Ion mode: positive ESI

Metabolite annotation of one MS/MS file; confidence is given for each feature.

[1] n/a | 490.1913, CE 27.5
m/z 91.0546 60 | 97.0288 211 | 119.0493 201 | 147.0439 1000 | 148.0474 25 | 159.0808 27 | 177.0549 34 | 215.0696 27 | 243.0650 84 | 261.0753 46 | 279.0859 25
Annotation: C21H32NO12+; most likely C21H28O12 as [M+NH4]+. No structure assigned.
Annotated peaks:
- 261.0753: C14H13O5+
- 243.0650: C14H11O4+
- 147.0439: C9H7O2+
- 119.0493: C8H7O+
- 97.0288: C5H5O2+
- 91.0546: C7H7+
Candidates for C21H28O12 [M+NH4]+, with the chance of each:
- CC1OC(O)C(OC2OC(CO)C(O)C(O)C2OC(=O)C=Cc2ccc(O)cc2)C(O)C1O: 18%
- something else: 82%

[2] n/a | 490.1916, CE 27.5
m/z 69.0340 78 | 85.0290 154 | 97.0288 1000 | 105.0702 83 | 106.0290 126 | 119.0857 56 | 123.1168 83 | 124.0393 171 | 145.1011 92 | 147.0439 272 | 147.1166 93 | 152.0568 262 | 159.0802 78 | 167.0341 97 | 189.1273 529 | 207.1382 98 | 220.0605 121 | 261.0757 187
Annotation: C21H32NO12+; most likely C21H28O12 as [M+NH4]+. No structure assigned.
Annotated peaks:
- 261.0757: C14H13O5+
- 220.0605: C11H10NO4+
- 207.1382: C13H19O2+
- 189.1273: C13H17O+
- 167.0341: C8H7O4+
- 159.0802: C11H11O+
- 147.1166: C11H15+
- 147.0439: C9H7O2+
- 145.1011: C11H13+
- 123.1168: C9H15+
- 119.0857: C9H11+
- 105.0702: C8H9+
- 97.0288: C5H5O2+
- 85.0290: C4H5O2+
- 69.0340: C4H5O+

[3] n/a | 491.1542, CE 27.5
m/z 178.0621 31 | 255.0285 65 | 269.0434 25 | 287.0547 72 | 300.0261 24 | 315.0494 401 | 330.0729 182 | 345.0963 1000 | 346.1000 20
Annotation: C24H27O11+; most likely C24H26O11 as [M+H]+. No structure assigned.
Annotated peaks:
- 345.0963: C18H17O7+ (loss of C6H10O4)
- 330.0729: C17H14O7+•
- 315.0494: C16H11O7+ (loss of C8H16O4)
- 287.0547: C15H11O6+
Candidates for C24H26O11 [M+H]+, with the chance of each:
- COc1cc(OC)c(-c2coc3cc(OC4OC(C)C(O)C(O)C4O)cc(O)c3c2=O)cc1OC (in silico): 20%
- something else: 80%

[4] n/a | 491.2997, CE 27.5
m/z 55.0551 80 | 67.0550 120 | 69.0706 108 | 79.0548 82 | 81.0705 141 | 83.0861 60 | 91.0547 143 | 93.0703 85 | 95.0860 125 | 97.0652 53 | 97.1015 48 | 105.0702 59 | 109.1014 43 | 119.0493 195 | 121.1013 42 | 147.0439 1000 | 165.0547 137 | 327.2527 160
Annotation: Ion formula C28H43O7+; adduct and structure open.
Annotated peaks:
- 327.2527: C19H35O4+ (loss of C9H8O3)
- 165.0547: C9H9O3+
- 147.0439: C9H7O2+
- 121.1013: C9H13+
- 119.0493: C8H7O+
- 109.1014: C8H13+
- 105.0702: C8H9+
- 97.1015: C7H13+
- 97.0652: C6H9O+
- 95.0860: C7H11+
- 93.0703: C7H9+
- 91.0547: C7H7+
- 83.0861: C6H11+
- 81.0705: C6H9+
- 79.0548: C6H7+
- 69.0706: C5H9+
- 67.0550: C5H7+
- 55.0551: C4H7+

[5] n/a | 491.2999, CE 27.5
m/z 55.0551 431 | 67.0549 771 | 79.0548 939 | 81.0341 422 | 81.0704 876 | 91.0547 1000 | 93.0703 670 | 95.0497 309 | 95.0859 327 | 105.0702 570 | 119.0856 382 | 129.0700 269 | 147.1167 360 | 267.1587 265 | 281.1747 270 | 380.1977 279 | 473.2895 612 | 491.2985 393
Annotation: Ion formula C28H43O7+; adduct and structure open.
Annotated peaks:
- 491.2985: precursor
- 473.2895: C28H41O6+ (loss of H2O)
- 281.1747: C16H25O4+
- 267.1587: C15H23O4+
- 147.1167: C11H15+
- 129.0700: C10H9+
- 119.0856: C9H11+
- 105.0702: C8H9+
- 95.0859: C7H11+
- 95.0497: C6H7O+
- 93.0703: C7H9+
- 91.0547: C7H7+
- 81.0704: C6H9+
- 81.0341: C5H5O+
- 79.0548: C6H7+
- 67.0549: C5H7+
- 55.0551: C4H7+

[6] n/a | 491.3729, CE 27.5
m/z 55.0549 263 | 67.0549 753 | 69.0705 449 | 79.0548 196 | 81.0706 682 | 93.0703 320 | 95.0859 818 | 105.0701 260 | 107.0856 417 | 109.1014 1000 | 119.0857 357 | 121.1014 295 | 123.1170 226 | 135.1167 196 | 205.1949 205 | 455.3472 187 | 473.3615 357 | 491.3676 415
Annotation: Ion formula C30H51O5+; adduct and structure open.
Annotated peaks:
- 491.3676: precursor
- 473.3615: C30H49O4+ (loss of H2O)
- 205.1949: C15H25+
- 135.1167: C10H15+
- 123.1170: C9H15+
- 121.1014: C9H13+
- 119.0857: C9H11+
- 109.1014: C8H13+
- 107.0856: C8H11+
- 105.0701: C8H9+
- 95.0859: C7H11+
- 93.0703: C7H9+
- 81.0706: C6H9+
- 79.0548: C6H7+
- 69.0705: C5H9+
- 67.0549: C5H7+
- 55.0549: C4H7+

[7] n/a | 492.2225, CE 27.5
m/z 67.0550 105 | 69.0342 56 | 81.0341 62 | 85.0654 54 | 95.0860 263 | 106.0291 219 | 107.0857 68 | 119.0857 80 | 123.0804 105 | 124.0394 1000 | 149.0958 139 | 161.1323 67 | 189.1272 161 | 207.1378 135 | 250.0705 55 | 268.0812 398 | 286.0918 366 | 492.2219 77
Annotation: Ion formula C25H34NO9+; adduct and structure open.
Annotated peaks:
- 492.2219: precursor
- 286.0918: C12H16NO7+
- 268.0812: C12H14NO6+
- 250.0705: C12H12NO5+
- 207.1378: C13H19O2+
- 189.1272: C13H17O+
- 161.1323: C12H17+
- 149.0958: C10H13O+
- 124.0394: C6H6NO2+
- 123.0804: C8H11O+
- 119.0857: C9H11+
- 107.0857: C8H11+
- 106.0291: C6H4NO+
- 95.0860: C7H11+
- 85.0654: C5H9O+
- 81.0341: C5H5O+
- 69.0342: C4H5O+
- 67.0550: C5H7+

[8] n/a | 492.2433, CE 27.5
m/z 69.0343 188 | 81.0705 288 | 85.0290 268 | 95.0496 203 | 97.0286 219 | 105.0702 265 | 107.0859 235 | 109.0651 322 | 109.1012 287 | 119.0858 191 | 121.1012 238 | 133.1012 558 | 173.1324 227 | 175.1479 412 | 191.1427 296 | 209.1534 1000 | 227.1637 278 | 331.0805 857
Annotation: C22H38NO11+; most likely C22H34O11 as [M+NH4]+. No structure assigned.
Annotated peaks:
- 227.1637: C13H23O3+
- 209.1534: C13H21O2+
- 191.1427: C13H19O+
- 175.1479: C13H19+
- 173.1324: C13H17+
- 133.1012: C10H13+
- 121.1012: C9H13+
- 119.0858: C9H11+
- 109.1012: C8H13+
- 109.0651: C7H9O+
- 107.0859: C8H11+
- 105.0702: C8H9+
- 97.0286: C5H5O2+
- 95.0496: C6H7O+
- 85.0290: C4H5O2+
- 81.0705: C6H9+
- 69.0343: C4H5O+

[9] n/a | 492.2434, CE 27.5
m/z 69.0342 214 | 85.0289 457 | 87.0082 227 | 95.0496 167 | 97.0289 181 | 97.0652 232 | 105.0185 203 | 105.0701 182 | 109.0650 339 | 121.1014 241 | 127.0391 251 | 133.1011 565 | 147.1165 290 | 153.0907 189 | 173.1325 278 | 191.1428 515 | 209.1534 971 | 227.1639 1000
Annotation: C22H38NO11+; most likely C22H34O11 as [M+NH4]+. No structure assigned.
Annotated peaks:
- 227.1639: C13H23O3+
- 209.1534: C13H21O2+
- 191.1428: C13H19O+
- 173.1325: C13H17+
- 153.0907: C9H13O2+
- 147.1165: C11H15+
- 133.1011: C10H13+
- 127.0391: C6H7O3+
- 121.1014: C9H13+
- 109.0650: C7H9O+
- 105.0701: C8H9+
- 105.0185: C3H5O4+
- 97.0652: C6H9O+
- 97.0289: C5H5O2+
- 95.0496: C6H7O+
- 87.0082: C3H3O3+
- 85.0289: C4H5O2+
- 69.0342: C4H5O+

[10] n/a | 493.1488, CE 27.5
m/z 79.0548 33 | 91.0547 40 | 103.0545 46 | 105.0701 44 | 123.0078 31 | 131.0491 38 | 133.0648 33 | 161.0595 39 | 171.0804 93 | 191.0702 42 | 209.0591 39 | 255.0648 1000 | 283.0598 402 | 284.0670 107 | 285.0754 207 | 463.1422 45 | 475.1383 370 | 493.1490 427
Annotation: Ion formula C27H25O9+; adduct and structure open.
Annotated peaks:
- 493.1490: precursor
- 475.1383: C27H23O8+ (loss of H2O)
- 285.0754: C16H13O5+
- 284.0670: C16H12O5+•
- 283.0598: C16H11O5+
- 255.0648: C15H11O4+
- 191.0702: C11H11O3+
- 171.0804: C12H11O+
- 105.0701: C8H9+
- 103.0545: C8H7+
- 91.0547: C7H7+

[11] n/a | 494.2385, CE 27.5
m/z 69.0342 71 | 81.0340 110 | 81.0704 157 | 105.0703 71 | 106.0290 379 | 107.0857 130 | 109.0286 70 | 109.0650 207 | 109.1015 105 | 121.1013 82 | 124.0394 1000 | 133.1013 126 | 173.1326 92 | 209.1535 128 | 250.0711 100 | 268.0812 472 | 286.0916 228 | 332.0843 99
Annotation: Ion formula C25H36NO9+; adduct and structure open.
Annotated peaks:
- 286.0916: C12H16NO7+
- 268.0812: C12H14NO6+
- 250.0711: C12H12NO5+
- 209.1535: C13H21O2+
- 173.1326: C13H17+
- 133.1013: C10H13+
- 124.0394: C6H6NO2+
- 121.1013: C9H13+
- 109.1015: C8H13+
- 109.0650: C7H9O+
- 109.0286: C6H5O2+
- 107.0857: C8H11+
- 106.0290: C6H4NO+
- 105.0703: C8H9+
- 81.0704: C6H9+
- 81.0340: C5H5O+
- 69.0342: C4H5O+

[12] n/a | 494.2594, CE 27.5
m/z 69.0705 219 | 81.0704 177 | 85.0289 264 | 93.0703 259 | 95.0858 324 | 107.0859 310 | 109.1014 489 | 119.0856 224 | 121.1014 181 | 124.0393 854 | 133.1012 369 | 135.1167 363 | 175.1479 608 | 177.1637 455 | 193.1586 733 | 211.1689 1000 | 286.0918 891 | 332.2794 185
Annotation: Ion formula C22H40NO11+; adduct and structure open.
Annotated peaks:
- 332.2794: C18H38NO4+ (loss of C4H2O7)
- 211.1689: C13H23O2+
- 193.1586: C13H21O+
- 177.1637: C13H21+
- 175.1479: C13H19+
- 135.1167: C10H15+
- 133.1012: C10H13+
- 121.1014: C9H13+
- 119.0856: C9H11+
- 109.1014: C8H13+
- 107.0859: C8H11+
- 95.0858: C7H11+
- 93.0703: C7H9+
- 85.0289: C4H5O2+
- 81.0704: C6H9+
- 69.0705: C5H9+

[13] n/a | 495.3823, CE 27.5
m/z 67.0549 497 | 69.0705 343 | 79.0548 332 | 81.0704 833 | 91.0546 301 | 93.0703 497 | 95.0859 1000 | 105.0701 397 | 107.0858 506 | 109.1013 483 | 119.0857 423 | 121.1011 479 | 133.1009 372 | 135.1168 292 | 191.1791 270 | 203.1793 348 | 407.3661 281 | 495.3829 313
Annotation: Ion formula C33H51O3+; adduct and structure open. Likely class: Prenol lipids.
Annotated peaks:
- 495.3829: precursor
- 407.3661: C30H47+ (loss of C3H4O3)
- 203.1793: C15H23+
- 191.1791: C14H23+
- 135.1168: C10H15+
- 133.1009: C10H13+
- 121.1011: C9H13+
- 119.0857: C9H11+
- 109.1013: C8H13+
- 107.0858: C8H11+
- 105.0701: C8H9+
- 95.0859: C7H11+
- 93.0703: C7H9+
- 91.0546: C7H7+
- 81.0704: C6H9+
- 79.0548: C6H7+
- 69.0705: C5H9+
- 67.0549: C5H7+

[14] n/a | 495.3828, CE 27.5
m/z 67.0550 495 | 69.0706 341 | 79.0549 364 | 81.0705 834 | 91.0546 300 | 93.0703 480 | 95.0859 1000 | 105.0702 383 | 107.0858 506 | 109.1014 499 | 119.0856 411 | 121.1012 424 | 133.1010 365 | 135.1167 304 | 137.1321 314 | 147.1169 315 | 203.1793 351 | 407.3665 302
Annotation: Ion formula C33H51O3+; adduct and structure open. Likely class: Prenol lipids.
Annotated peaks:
- 407.3665: C30H47+ (loss of C3H4O3)
- 203.1793: C15H23+
- 147.1169: C11H15+
- 137.1321: C10H17+
- 135.1167: C10H15+
- 133.1010: C10H13+
- 121.1012: C9H13+
- 119.0856: C9H11+
- 109.1014: C8H13+
- 107.0858: C8H11+
- 105.0702: C8H9+
- 95.0859: C7H11+
- 93.0703: C7H9+
- 91.0546: C7H7+
- 81.0705: C6H9+
- 79.0549: C6H7+
- 69.0706: C5H9+
- 67.0550: C5H7+

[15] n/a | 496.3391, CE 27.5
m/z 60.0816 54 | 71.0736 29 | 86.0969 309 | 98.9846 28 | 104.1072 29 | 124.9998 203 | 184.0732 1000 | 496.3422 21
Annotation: [M+H]+ of LPC 16:0, C24H50NO7P (rule-based lipid annotation).
Annotated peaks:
- 496.3422: precursor
- 184.0732: C5H15NO4P+
- 124.9998: C2H6O4P+
- 86.0969: C5H12N+
- 60.0816: C3H10N+

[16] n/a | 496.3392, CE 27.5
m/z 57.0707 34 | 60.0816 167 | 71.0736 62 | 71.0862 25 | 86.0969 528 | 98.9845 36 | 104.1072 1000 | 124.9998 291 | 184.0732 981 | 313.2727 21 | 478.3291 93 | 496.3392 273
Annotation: Level 3: LPC 16:0 | C24H50NO7P | [M+H]+. The spectrum gives chain length, not branching or attachment site.
Annotated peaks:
- 496.3392: precursor
- 478.3291: C24H49NO6P+ (loss of H2O)
- 184.0732: C5H15NO4P+
- 124.9998: C2H6O4P+
- 104.1072: C5H14NO+
- 86.0969: C5H12N+
- 60.0816: C3H10N+

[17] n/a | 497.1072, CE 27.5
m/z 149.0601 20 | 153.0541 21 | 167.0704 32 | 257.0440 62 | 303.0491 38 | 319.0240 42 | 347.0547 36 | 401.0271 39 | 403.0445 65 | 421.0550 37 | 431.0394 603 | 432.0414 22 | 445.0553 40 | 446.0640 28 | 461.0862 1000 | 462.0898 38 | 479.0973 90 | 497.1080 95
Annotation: Best ion formula, uncertain: C25H21O11+.
Annotated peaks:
- 497.1080: precursor
- 479.0973: C25H19O10+ (loss of H2O)
- 461.0862: C25H17O9+ (loss of 2 H2O)
- 445.0553: C24H13O9+ (loss of CH8O2)
- 257.0440: C14H9O5+

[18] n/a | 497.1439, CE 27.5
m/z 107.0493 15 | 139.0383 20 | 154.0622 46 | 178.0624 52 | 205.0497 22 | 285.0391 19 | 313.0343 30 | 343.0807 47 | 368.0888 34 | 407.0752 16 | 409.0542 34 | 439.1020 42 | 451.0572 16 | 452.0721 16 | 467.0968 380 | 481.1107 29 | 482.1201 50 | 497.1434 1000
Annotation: Level 4: C26H25O10+.
Annotated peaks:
- 497.1434: precursor
- 482.1201: C25H22O10+•
- 467.0968: C24H19O10+ (loss of C2H6)
- 439.1020: C23H19O9+ (loss of C3H6O)
- 409.0542: C21H13O9+ (loss of C5H12O)
- 407.0752: C22H15O8+ (loss of C4H10O2)
- 343.0807: C18H15O7+ (loss of C8H10O3)
- 313.0343: C16H9O7+ (loss of C10H16O3)
- 285.0391: C15H9O6+
- 205.0497: C11H9O4+
- 178.0624: C10H10O3+•
- 154.0622: C8H10O3+•
- 139.0383: C7H7O3+

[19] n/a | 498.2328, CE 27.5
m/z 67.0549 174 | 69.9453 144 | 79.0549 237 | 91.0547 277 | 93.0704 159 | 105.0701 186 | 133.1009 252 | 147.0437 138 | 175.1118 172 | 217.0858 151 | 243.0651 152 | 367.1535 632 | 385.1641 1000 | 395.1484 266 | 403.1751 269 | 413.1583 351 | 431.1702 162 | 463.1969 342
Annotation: C24H36NO10+; most likely C24H32O10 as [M+NH4]+. No structure assigned.
Annotated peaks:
- 463.1969: C24H31O9+ (loss of H2O + NH3)
- 431.1702: C23H27O8+ (loss of CH9NO2)
- 413.1583: C23H25O7+ (loss of CH11NO3)
- 403.1751: C22H27O7+ (loss of C2H9NO3)
- 395.1484: C23H23O6+ (loss of CH13NO4)
- 385.1641: C22H25O6+ (loss of C2H11NO4)
- 367.1535: C22H23O5+ (loss of C2H13NO5)
- 243.0651: C14H11O4+
- 217.0858: C13H13O3+
- 175.1118: C12H15O+
- 147.0437: C9H7O2+
- 133.1009: C10H13+
- 105.0701: C8H9+
- 93.0704: C7H9+
- 91.0547: C7H7+
- 79.0549: C6H7+
- 67.0549: C5H7+

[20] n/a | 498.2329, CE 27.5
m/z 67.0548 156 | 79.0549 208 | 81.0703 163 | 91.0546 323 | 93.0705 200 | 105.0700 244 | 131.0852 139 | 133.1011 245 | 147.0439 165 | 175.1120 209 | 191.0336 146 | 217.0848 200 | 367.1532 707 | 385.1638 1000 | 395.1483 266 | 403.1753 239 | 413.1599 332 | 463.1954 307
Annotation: C24H36NO10+; most likely C24H32O10 as [M+NH4]+. No structure assigned.
Annotated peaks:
- 463.1954: C24H31O9+ (loss of H2O + NH3)
- 413.1599: C23H25O7+ (loss of CH11NO3)
- 403.1753: C22H27O7+ (loss of C2H9NO3)
- 395.1483: C23H23O6+ (loss of CH13NO4)
- 385.1638: C22H25O6+ (loss of C2H11NO4)
- 367.1532: C22H23O5+ (loss of C2H13NO5)
- 191.0336: C10H7O4+
- 175.1120: C12H15O+
- 147.0439: C9H7O2+
- 133.1011: C10H13+
- 131.0852: C10H11+
- 105.0700: C8H9+
- 93.0705: C7H9+
- 91.0546: C7H7+
- 81.0703: C6H9+
- 79.0549: C6H7+
- 67.0548: C5H7+
